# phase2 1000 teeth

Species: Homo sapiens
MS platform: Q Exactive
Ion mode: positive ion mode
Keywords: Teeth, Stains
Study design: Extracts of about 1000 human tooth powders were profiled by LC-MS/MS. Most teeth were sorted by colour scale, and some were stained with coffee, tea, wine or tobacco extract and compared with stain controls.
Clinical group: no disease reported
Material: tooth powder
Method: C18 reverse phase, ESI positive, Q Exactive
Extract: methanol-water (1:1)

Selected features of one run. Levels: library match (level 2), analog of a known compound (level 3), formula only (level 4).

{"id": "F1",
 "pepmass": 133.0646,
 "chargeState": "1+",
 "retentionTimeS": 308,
 "peakList": [[133.065,999,"precursor"],[123.081,218],[117.960,26],[105.070,497,"C8H9+ loss of CO"],[103.054,76,"C8H7+ loss of CH2O"],[98.007,43],[89.002,77],[88.021,75],[87.100,19],[79.054,160,"C6H7+ loss of C3H2O"]]}
Call: The ion is C9H9O+. Class: Benzene and substituted derivatives.

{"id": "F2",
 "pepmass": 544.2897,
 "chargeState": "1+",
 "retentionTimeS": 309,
 "peakList": [[441.227,47,"C26H33O6+"],[427.211,46,"C25H31O6+"],[291.159,105,"C17H23O4+"],[277.143,149,"C16H21O4+"],[259.133,31],[225.112,102,"C12H17O4+"],[217.123,37],[209.117,491,"C12H17O3+"],[191.107,130,"C12H15O2+"],[173.096,664,"C12H13O+"],[157.086,719,"C8H13O3+"],[143.070,999,"C7H11O3+"],[135.080,422,"C9H11O+"],[87.044,35],[83.049,294,"C5H7O+"]]}
Call: C30H42NO8+; most likely C30H38O8 as [M+NH4]+. No structure assigned. Class: Benzene and substituted derivatives.
Structure candidates for C30H38O8 [M+NH4]+, most likely first: C=C(C)C(=O)OCC(O)COc1ccc(C(C)(C)c2ccc(OCC(O)COC(=O)C(=C)CC)cc2)cc1 (in silico) (0.13) | other (0.87)

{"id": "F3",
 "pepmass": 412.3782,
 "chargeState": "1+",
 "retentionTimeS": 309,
 "peakList": [[412.378,999,"precursor"],[320.258,98],[312.289,770,"C19H38NO2+"],[272.258,116,"C16H34NO2+"],[255.232,510,"C16H31O2+"],[123.117,40,"C9H15+"],[102.091,139,"C5H12NO+"],[91.054,113,"C7H7+"],[85.065,54,"C5H9O+"],[84.081,30],[81.070,27]]}
Call: C25H50NO3+; most likely C25H49NO3 as [M+H]+. No structure assigned. Class: Fatty Acyls.
Structure candidates for C25H49NO3 [M+H]+, most likely first: CCCCCCCCCCCCCC(=O)OCCN1C(C)(C)CC(O)CC1(C)C (in silico) (0.18) | other (0.82)

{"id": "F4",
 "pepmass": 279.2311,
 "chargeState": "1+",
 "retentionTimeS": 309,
 "peakList": [[279.231,412,"precursor"],[235.116,310],[219.057,536],[173.133,136],[149.133,69,"C11H17+"],[149.023,668],[137.132,185,"C10H17+"],[135.117,70,"C10H15+"],[135.080,146,"C9H11O+"],[133.065,71,"C9H9O+"],[123.117,337,"C9H15+"],[113.060,149,"C6H9O2+"],[109.101,428,"C8H13+"],[107.086,147,"C8H11+"],[101.060,136,"C5H9O2+"],[95.085,999,"C7H11+"],[81.070,873,"C6H9+"],[80.948,120]]}
Call: The ion is C18H31O2+. Class: Fatty Acyls.

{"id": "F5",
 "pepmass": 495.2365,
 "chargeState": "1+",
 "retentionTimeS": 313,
 "peakList": [[495.236,40,"precursor"],[259.133,55,"C16H19O3+"],[173.096,398,"C12H13O+"],[171.080,132,"C12H11O+"],[147.081,33],[145.065,96,"C10H9O+"],[143.070,999,"C7H11O3+"],[135.080,33],[131.049,30],[117.070,34],[87.044,78,"C4H7O2+"]]}
Call: The ion is C29H35O7+. Class: Benzene and substituted derivatives.

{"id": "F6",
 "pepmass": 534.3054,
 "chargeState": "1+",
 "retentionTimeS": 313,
 "peakList": [[485.253,115,"C28H37O7+ loss of CH7NO"],[453.227,214,"C27H33O6+ loss of C2H11NO2"],[351.180,62,"C19H27O6+"],[347.185,50,"C20H27O5+"],[333.169,76,"C19H25O5+"],[307.153,70,"C17H23O5+"],[199.096,260,"C10H15O4+"],[193.122,162,"C12H17O2+"],[192.102,66,"C11H14NO2+"],[179.107,555,"C11H15O2+"],[161.096,999,"C11H13O+"],[153.091,42,"C9H13O2+"],[149.096,70,"C10H13O+"],[141.091,97,"C8H13O2+"],[135.080,253,"C9H11O+"],[131.071,46,"C6H11O3+"],[113.060,866,"C6H9O2+"],[85.065,62,"C5H9O+"]]}
Call: C29H44NO8+; most likely C29H40O8 as [M+NH4]+. No structure assigned.

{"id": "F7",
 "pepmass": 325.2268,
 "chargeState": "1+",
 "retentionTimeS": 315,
 "peakList": [[325.227,999,"precursor"],[296.188,127,"C19H24N2O+•"],[281.164,250,"C18H21N2O+ loss of C3H8"],[264.269,34],[176.107,474,"C11H14NO+"]]}
Call: The ion is C21H29N2O+. Class: Benzene and substituted derivatives.

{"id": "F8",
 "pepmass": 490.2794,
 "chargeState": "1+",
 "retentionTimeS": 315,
 "peakList": [[490.280,616,"precursor"],[473.254,172,"C27H37O7+ loss of NH3"],[444.238,89,"C25H34NO6+ loss of C2H6O"],[291.158,56,"C17H23O4+"],[267.159,64,"C15H23O4+"],[251.128,101,"C14H19O4+"],[229.122,80,"C15H17O2+"],[221.154,95,"C14H21O2+"],[192.102,999,"C11H14NO2+"],[189.091,116,"C12H13O2+"],[164.071,132,"C9H10NO2+"],[161.096,71,"C11H13O+"],[151.112,268,"C10H15O+"],[143.070,53,"C7H11O3+"],[135.080,65,"C9H11O+"],[123.117,276,"C9H15+"],[113.060,470,"C6H9O2+"],[99.044,156,"C5H7O2+"]]}
Call: Ion formula probably C27H40NO7+.

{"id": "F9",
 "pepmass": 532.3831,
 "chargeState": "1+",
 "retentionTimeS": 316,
 "peakList": [[291.159,209,"C17H23O4+"],[279.149,155],[278.146,172],[277.143,123,"C16H21O4+"],[265.143,184,"C15H21O4+"],[247.133,103,"C15H19O3+"],[175.102,298],[174.099,765],[173.096,999,"C12H13O+"],[145.075,184],[144.074,450],[143.070,982,"C7H11O3+"],[137.049,90],[136.047,329],[135.080,98,"C9H11O+"],[135.044,623,"C8H7O2+"],[131.049,77,"C9H7O+"],[113.060,887,"C6H9O2+"]]}
Call: C28H54NO8+; most likely C28H50O8 as [M+NH4]+. No structure assigned. Class: Benzene and substituted derivatives.
Structure candidates for C28H50O8 [M+NH4]+, most likely first: CC(C)(C)CC(C)(C)c1ccc(OCCOCCOCCOCCOCCOCCOCCO)cc1 (0.44) | CCCCCCCCc1ccccc1OCCOCCOCCOCCOCCOCCOCCO (0.05) | other (0.51)

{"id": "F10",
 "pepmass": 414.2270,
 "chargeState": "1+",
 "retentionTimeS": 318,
 "peakList": [[263.128,48,"C15H19O4+"],[246.112,138,"C14H16NO3+"],[135.080,142,"C9H11O+"],[133.065,31],[119.086,999,"C9H11+"],[107.086,60,"C8H11+"]]}
Call: The ion is C24H32NO5+.

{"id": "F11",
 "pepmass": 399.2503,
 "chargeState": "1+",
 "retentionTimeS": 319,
 "peakList": [[399.251,69,"precursor"],[371.024,44],[299.161,401,"C12H28O6P+ (*OP(=O)(OCCOCCCC)OCCOCCCC)"],[199.073,999,"C6H16O5P+"],[143.010,149,"C2H8O5P+"],[125.000,55,"C2H6O4P+"],[101.096,328,"C6H13O+ (*CCOCCCC)"],[98.984,150,"H4O4P+"],[83.086,248,"C6H11+"]]}
Call: [M+H]+, C18H39O7P, CCCCOCCOP(=O)(OCCOCCCC)OCCOCCCC, Tri(butoxyethyl)phosphate [level 2] No standard was run, so an isomer is possible. Belongs to Organic acids and derivatives / Organic phosphoric acids and derivatives.

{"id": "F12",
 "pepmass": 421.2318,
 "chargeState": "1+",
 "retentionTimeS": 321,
 "peakList": [[421.233,999,"precursor"],[321.276,16],[321.144,256,"C12H27NaO6P+"],[221.055,78,"C6H15NaO5P+"],[203.045,57,"C6H13NaO4P+"],[194.053,13],[146.982,227,"C2H5NaO4P+"],[119.042,14],[109.052,12]]}
Call: C18H39NaO7P+; most likely C18H39O7P as [M+Na]+. No structure assigned. Class: Organic phosphoric acids and derivatives.
Structure candidates for C18H39O7P [M+Na]+, most likely first: Tri(butoxyethyl)phosphate, CCCCOCCOP(=O)(OCCOCCCC)OCCOCCCC (0.17) | other (0.83)
